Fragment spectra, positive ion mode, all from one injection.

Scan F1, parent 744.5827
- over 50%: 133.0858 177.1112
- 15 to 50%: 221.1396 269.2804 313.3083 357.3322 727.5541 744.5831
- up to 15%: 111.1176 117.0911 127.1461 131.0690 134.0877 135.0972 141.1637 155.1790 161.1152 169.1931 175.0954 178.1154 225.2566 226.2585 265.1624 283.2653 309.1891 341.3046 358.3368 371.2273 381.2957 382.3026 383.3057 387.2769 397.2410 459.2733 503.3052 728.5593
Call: Likely formula C38H78O12 ([M+NH4]+, ion C38H82NO12+). Confidence 0.95. Elutes at 10.6 min.
Assigned peaks: m/z 744.5831 precursor | m/z 727.5541 C38H79O12+ loss of NH3 | m/z 503.3052 C22H47O12+ | m/z 381.2957 C23H41O4+ | m/z 371.2273 C16H35O9+ | m/z 357.3322 C22H45O3+ | m/z 341.3046 C21H41O3+ | m/z 313.3083 C20H41O2+ | m/z 309.1891 C14H29O7+ | m/z 283.2653 C18H35O2+ | m/z 265.1624 C12H25O6+ | m/z 225.2566 C16H33+ | m/z 221.1396 C10H21O5+ | m/z 175.0954 C8H15O4+ | m/z 169.1931 C12H25+ | m/z 161.1152 C8H17O3+ | m/z 155.1790 C11H23+ | m/z 141.1637 C10H21+ | m/z 131.0690 C6H11O3+ | m/z 117.0911 C6H13O2+ | m/z 111.1176 C8H15+
Candidates for C38H78O12 [M+NH4]+, with the chance of each: CCCCCCCCCCCCCCCCOCCOCCOCCOCCOCCOCCOCCOCCOCCOCCOCCO 43% | none of these 57%

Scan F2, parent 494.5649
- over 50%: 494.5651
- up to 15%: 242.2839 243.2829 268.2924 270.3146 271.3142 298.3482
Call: Composition C34H72N+; not identified further. Class: Organonitrogen compounds. Confidence 0.99. Elutes at 12.5 min.
Assigned peaks: m/z 494.5651 precursor | m/z 298.3482 C20H44N+ | m/z 270.3146 C18H40N+ | m/z 242.2839 C16H36N+

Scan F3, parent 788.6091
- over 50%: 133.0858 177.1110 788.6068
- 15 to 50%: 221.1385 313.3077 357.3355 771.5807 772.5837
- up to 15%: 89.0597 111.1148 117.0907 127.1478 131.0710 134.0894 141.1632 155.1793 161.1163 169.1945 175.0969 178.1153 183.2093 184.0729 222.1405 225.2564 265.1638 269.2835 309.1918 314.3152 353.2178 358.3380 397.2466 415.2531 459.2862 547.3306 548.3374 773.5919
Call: Composition C40H86NO13+; not identified further. Confidence 0.99. Elutes at 10.6 min.
Assigned peaks: m/z 788.6068 precursor | m/z 772.5837 C39H82NO13+ loss of CH4 | m/z 771.5807 C40H83O13+ loss of NH3 | m/z 547.3306 C24H51O13+ | m/z 415.2531 C18H39O10+ | m/z 357.3355 C22H45O3+ | m/z 353.2178 C16H33O8+ | m/z 313.3077 C20H41O2+ | m/z 309.1918 C14H29O7+ | m/z 269.2835 C18H37O+ | m/z 265.1638 C12H25O6+ | m/z 225.2564 C16H33+ | m/z 221.1385 C10H21O5+ | m/z 183.2093 C13H27+ | m/z 175.0969 C8H15O4+ | m/z 169.1945 C12H25+ | m/z 161.1163 C8H17O3+ | m/z 155.1793 C11H23+ | m/z 141.1632 C10H21+ | m/z 131.0710 C6H11O3+ | m/z 127.1478 C9H19+ | m/z 117.0907 C6H13O2+ | m/z 89.0597 C4H9O2+

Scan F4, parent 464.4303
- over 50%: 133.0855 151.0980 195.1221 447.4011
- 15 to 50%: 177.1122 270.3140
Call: Composition C26H58NO5+; not identified further. Class: Organooxygen compounds. Confidence 1.00. Elutes at 11.7 min.
Assigned peaks: m/z 447.4011 C26H55O5+ loss of NH3 | m/z 270.3140 C18H40N+ | m/z 195.1221 C8H19O5+ | m/z 151.0980 C6H15O4+

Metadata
Organism listed for the study: Homo sapiens
Acquired on: maXis
Preparation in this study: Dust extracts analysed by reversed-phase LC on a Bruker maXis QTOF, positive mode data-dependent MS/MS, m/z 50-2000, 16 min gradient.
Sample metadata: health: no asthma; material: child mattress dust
Title: Mattress Dust
Accession: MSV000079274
